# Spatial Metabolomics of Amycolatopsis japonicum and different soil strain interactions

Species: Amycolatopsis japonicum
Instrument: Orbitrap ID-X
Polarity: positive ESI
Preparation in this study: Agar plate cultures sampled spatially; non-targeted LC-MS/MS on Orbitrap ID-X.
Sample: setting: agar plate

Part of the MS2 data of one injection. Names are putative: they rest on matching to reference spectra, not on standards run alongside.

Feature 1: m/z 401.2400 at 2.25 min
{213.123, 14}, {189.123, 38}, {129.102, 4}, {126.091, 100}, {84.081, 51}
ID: Ion C18H33N4O6+, likely [M+H]+ of C18H32N4O6; structure open. Likely class: Carboxylic acids and derivatives.
Candidates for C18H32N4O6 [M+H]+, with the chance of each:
- CC(=O)NCCCCC(NC(=O)C(CCCCNC(C)=O)NC(C)=O)C(=O)O 43%
- not listed 57%

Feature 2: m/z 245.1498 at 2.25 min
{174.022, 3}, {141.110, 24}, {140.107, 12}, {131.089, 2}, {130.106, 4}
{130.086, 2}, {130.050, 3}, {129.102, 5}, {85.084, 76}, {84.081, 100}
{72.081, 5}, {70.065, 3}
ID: Assigned ions: 140.107 C8H14NO+, 84.081 C5H10N+, 72.081 C4H10N+. Ion C11H21N2O4+, likely [M+H]+ of C11H20N2O4; structure open. Likely class: Carboxylic acids and derivatives.

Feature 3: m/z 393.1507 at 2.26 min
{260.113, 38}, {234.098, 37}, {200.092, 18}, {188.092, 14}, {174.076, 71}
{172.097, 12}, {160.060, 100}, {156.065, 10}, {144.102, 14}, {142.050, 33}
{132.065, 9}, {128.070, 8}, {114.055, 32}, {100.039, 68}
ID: Ion C15H25N2O10+, likely [M+H]+ of C15H24N2O10; structure open. Likely class: Carboxylic acids and derivatives.

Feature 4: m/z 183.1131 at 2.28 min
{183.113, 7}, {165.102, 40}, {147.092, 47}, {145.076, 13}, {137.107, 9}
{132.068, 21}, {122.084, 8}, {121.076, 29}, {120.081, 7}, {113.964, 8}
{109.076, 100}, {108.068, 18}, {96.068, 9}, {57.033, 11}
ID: Main product ions: 165.102 C9H13N2O+, 147.092 C9H11N2+, 109.076 C6H9N2+. Ion C9H15N2O2+, likely [M+H]+ of C9H14N2O2; structure open.

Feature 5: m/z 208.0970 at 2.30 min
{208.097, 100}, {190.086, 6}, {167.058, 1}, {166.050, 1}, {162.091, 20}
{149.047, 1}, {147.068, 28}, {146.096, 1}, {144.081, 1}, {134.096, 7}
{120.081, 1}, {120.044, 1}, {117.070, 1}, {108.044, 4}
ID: Ion C11H14NO3+, likely [M+H]+ of C11H13NO3; structure open.

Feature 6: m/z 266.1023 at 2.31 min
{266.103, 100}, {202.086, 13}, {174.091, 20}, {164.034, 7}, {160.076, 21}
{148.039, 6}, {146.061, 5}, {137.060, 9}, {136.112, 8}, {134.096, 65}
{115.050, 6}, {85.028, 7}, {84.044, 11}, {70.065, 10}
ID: Main product ions: 174.091 C11H12NO+, 160.076 C10H10NO+, 134.096 C9H12N+. Best ion formula, uncertain: C13H16NO5+.
Candidates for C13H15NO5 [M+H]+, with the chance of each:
- O=C(O)CC1C(C(=O)O)NCC1c1ccccc1O 16%
- Cc1ccc(N2CCOC(C(O)C(=O)O)C2=O)cc1 7%
- CCC1C(=O)OCc2c1cc(C(=O)OC)n(C)c2=O 6%
- not listed 71%

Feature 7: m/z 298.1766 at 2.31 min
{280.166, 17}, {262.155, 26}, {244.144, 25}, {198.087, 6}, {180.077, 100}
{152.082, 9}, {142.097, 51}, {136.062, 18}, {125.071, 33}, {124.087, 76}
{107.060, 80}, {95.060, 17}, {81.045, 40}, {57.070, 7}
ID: Best ion formula, uncertain: C14H24N3O4+. May be an in-source fragment.

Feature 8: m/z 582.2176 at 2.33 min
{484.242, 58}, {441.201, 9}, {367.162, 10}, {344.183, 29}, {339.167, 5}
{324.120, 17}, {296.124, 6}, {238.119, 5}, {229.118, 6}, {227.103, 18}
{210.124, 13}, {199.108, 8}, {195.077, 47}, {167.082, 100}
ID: Ion C21H37N5O12P+, likely [M+H]+ of C21H36N5O12P; structure open.

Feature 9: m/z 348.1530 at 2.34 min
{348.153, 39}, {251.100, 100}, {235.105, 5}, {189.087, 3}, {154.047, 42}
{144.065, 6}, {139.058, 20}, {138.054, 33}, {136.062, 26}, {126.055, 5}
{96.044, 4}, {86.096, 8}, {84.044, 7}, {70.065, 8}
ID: Fragments: 251.100 C10H16N2NaO4+, 154.047 C5H9NNaO3+, 70.065 C4H8N+. Ion C15H23N3NaO5+, likely [M+Na]+ of C15H23N3O5; structure open.
Candidates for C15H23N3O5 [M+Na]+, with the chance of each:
- O=C(O)C1CCCN1C(=O)C1CCCN1C(=O)C1CC(O)CN1 17%
- CC(=O)NC(C)C(=O)N1CCCC1C(=O)N1CCCC1C(=O)O (in silico) 5%
- not listed 78%

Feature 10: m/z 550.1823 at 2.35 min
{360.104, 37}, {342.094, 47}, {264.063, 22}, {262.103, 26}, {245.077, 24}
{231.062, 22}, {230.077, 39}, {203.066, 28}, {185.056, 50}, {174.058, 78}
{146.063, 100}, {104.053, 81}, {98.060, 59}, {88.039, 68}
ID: Ion C20H32N5O11S+, likely [M+H]+ of C20H31N5O11S; structure open.
Candidates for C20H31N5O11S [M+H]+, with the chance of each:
- CSCCC(NC(C)=O)C(=O)NC(CC(=O)O)C(=O)NC(CC(N)=O)C(=O)NC(CCC(=O)O)C(=O)O (in silico) 12%
- not listed 88%

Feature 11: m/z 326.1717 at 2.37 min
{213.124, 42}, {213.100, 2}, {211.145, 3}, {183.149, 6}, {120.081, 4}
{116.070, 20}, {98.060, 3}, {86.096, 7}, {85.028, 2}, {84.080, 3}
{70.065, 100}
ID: Ion C15H24N3O5+, likely [M+H]+ of C15H23N3O5; structure open.

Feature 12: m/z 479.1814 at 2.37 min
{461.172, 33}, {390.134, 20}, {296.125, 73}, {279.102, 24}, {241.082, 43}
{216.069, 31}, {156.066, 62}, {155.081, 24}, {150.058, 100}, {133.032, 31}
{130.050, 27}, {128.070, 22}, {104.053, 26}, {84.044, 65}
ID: Ion C18H31N4O9S+, likely [M+H]+ of C18H30N4O9S; structure open.
Candidates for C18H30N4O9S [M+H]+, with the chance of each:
- CSCCC(NC(=O)CCC(NC(=O)C(N)CCC(=O)NC(C)C(=O)O)C(=O)O)C(=O)O (in silico) 8%
- CSCCC(NC(=O)CCC(N)C(=O)NC(CCC(=O)NC(C)C(=O)O)C(=O)O)C(=O)O (in silico) 5%
- not listed 87%

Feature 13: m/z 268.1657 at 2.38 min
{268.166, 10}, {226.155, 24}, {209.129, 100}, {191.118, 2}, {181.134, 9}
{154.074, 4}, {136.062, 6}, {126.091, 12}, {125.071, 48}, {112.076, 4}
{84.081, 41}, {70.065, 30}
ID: Ion C13H22N3O3+, likely [M+H]+ of C13H21N3O3; structure open. Likely class: Carboxylic acids and derivatives.
Candidates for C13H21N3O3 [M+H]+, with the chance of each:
- CC(=O)NCCCCC1NC(=O)C2CCCN2C1=O (in silico) 21%
- not listed 79%

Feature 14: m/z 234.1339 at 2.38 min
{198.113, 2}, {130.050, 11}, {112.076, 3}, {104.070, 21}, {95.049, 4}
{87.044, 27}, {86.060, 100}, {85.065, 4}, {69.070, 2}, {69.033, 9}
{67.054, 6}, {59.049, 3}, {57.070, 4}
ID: Level 2: Hopantenic acid | C10H19NO5 | [M+H]+ | C(=O)(O)CCCNC(=O)C(O)C(C)(C)CO. Compound class: Organic acids and derivatives > Carboxylic acids and derivatives.

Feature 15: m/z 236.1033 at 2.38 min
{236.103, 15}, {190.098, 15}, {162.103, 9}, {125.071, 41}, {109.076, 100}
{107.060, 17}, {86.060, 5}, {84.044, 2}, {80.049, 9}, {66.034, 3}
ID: Ion C11H14N3O3+, likely [M+H]+ of C11H13N3O3; structure open.
Candidates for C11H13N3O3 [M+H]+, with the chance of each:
- Cc1cnc(CN2C(=O)CCC2C(=O)O)cn1 (in silico) 14%
- Cc1nccnc1CN1C(=O)CCC1C(=O)O (in silico) 3%
- not listed 83%

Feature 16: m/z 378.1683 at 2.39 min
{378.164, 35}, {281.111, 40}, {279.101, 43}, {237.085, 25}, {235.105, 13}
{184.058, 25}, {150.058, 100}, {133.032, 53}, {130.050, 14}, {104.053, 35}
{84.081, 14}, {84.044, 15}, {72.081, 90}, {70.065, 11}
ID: Ion C15H28N3O6S+, likely [M+H]+ of C15H27N3O6S; structure open. Likely class: Carboxylic acids and derivatives.
Candidates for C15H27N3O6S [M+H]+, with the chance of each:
- CSCCC(NC(=O)CCC(NC(=O)C(N)C(C)C)C(=O)O)C(=O)O (in silico) 22%
- not listed 78%

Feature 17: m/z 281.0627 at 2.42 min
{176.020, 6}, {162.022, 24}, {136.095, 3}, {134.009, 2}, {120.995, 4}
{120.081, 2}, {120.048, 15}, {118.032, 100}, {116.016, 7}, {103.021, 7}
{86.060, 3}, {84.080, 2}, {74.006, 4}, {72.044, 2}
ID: Ion C9H17N2O4S2+, likely [M+H]+ of C9H16N2O4S2; structure open. Likely class: Carboxylic acids and derivatives.
Candidates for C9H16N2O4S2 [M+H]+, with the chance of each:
- 2-acetamido-3-(2-acetamidoethyldisulfanyl)propanoic acid, CC(=O)NCCSSCC(NC(C)=O)C(=O)O (in silico) 15%
- not listed 85%

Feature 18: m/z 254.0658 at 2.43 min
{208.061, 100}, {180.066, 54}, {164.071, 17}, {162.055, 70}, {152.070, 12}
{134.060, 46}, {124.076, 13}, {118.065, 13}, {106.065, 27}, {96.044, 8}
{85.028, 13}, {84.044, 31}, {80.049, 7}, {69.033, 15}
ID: Peaks explained: 208.061 C10H10NO4+, 180.066 C9H10NO3+, 162.055 C9H8NO2+, 134.060 C8H8NO+. The ion is C11H12NO6+. Likely class: Carboxylic acids and derivatives.

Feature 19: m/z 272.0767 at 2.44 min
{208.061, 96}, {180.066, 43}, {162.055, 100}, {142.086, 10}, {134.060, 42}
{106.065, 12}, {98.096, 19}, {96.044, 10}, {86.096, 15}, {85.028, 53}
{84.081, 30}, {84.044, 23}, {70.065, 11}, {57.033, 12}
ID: Ion C11H14NO7+, likely [M+H]+ of C11H13NO7; structure open. Likely class: Carboxylic acids and derivatives.

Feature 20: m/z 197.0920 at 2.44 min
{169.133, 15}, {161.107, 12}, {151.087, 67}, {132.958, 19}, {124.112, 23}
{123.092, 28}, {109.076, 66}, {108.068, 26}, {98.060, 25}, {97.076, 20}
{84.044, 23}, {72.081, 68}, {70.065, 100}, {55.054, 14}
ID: Ion C9H13N2O3+, likely [M+H]+ of C9H12N2O3; structure open. Likely class: Diazines.
Candidates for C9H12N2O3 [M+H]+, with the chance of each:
- 2-hydroxy-2-methyl-3-(5-methylpyrazin-2-yl)propanoic acid, Cc1cnc(CC(C)(O)C(=O)O)cn1 11%
- not listed 89%

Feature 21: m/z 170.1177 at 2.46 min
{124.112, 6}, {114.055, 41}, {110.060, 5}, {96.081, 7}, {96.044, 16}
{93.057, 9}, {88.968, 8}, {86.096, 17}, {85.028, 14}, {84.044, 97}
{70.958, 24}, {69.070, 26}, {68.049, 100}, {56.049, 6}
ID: The ion is C9H16NO2+.

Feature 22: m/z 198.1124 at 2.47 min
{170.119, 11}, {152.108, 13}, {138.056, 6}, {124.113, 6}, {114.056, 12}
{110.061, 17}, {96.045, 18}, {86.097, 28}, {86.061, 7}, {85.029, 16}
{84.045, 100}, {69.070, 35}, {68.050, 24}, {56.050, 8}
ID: The ion is C10H16NO3+.

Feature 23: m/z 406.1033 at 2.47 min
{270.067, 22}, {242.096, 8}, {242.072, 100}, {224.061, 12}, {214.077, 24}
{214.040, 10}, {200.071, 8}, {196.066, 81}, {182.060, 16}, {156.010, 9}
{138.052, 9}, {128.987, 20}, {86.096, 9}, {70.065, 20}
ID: Fragment formulas: 270.067 C14H9FN3O2+, 242.072 C13H9FN3O+, 214.077 C12H9FN3+. Best formula C16H18F3N3O4S as [M+H]+; not identified further.

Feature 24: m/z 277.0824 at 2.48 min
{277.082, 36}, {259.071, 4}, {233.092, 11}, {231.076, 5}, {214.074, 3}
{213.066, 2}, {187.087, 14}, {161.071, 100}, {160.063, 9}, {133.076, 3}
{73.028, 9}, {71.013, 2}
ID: Ion C13H13N2O5+, likely [M+H]+ of C13H12N2O5; structure open.
Candidates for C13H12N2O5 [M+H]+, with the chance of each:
- Cc1nc2ccccc2c(=O)n1C(CC(=O)O)C(=O)O (in silico) 11%
- not listed 89%

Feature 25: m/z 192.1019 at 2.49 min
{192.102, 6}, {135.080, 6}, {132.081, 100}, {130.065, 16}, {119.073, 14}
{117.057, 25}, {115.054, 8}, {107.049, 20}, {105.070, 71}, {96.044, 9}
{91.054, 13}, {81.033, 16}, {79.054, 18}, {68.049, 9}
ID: The ion is C11H14NO2+.

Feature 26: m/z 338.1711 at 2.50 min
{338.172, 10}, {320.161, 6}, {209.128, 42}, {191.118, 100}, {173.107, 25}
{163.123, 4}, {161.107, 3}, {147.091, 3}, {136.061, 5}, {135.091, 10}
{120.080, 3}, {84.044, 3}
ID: The ion is C16H24N3O5+. Likely class: Carboxylic acids and derivatives.

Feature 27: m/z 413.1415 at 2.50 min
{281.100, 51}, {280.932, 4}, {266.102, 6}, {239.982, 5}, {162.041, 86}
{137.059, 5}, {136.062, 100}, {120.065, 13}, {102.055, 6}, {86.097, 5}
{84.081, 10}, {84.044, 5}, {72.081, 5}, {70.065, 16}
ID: Formula C15H20N6O8, ion [M+H]+. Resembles N6-Threonylcarbamoyladenosine (c12ncn(C3OC(CO)C(O)C3O)c1ncnc2NC(=O)NC(C(=O)O)C(C)O) but not peak for peak; possibly an isomer. Class: Nucleosides, nucleotides, and analogues > Purine nucleosides.

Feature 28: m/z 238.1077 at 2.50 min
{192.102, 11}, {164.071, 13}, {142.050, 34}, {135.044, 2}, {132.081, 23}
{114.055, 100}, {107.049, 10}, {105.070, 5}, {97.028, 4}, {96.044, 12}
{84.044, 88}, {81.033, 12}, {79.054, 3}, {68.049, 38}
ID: Fragment formulas: 114.055 C5H8NO2+, 84.044 C4H6NO+. Ion C12H16NO4+, likely [M+H]+ of C12H15NO4; structure open.

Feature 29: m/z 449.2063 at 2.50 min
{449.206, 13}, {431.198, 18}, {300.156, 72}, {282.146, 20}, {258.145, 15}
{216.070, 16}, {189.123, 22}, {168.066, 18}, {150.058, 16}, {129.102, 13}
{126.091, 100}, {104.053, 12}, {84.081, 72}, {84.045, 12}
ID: Ion C18H33N4O7S+, likely [M+H]+ of C18H32N4O7S; structure open. Likely class: Carboxylic acids and derivatives.
Candidates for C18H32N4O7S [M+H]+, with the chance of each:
- CSCCC(NC(=O)CCC(N)C(=O)NC(CCCCNC(C)=O)C(=O)O)C(=O)O (in silico) 13%
- not listed 87%

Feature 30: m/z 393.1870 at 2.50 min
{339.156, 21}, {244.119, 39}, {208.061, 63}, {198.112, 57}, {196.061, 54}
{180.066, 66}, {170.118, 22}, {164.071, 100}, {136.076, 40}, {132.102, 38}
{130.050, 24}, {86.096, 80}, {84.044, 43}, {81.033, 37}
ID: Ion C16H29N2O9+, likely [M+H]+ of C16H28N2O9; structure open. Likely class: Carboxylic acids and derivatives.

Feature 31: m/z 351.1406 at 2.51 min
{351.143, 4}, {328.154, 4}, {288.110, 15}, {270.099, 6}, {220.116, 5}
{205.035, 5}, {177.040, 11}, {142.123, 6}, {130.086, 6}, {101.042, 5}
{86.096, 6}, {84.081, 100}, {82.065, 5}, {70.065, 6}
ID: Fragment formulas: 288.110 C13H22NO2S2+, 177.040 C7H13OS2+, 142.123 C8H16NO+, 84.081 C5H10N+. Ion C14H27N2O4S2+, likely [M+H]+ of C14H26N2O4S2; structure open.

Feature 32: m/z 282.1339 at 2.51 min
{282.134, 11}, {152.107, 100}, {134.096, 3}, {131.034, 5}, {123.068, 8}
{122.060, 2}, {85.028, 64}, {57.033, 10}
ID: Best ion formula, uncertain: C14H20NO5+.

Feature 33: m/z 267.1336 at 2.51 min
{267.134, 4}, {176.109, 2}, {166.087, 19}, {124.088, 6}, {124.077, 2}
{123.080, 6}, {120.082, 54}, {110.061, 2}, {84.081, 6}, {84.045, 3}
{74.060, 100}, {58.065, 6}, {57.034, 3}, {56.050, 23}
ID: Peaks explained: 120.082 C8H10N+, 74.060 C3H8NO+, 56.050 C3H6N+. The ion is C13H19N2O4+. Likely class: Carboxylic acids and derivatives.
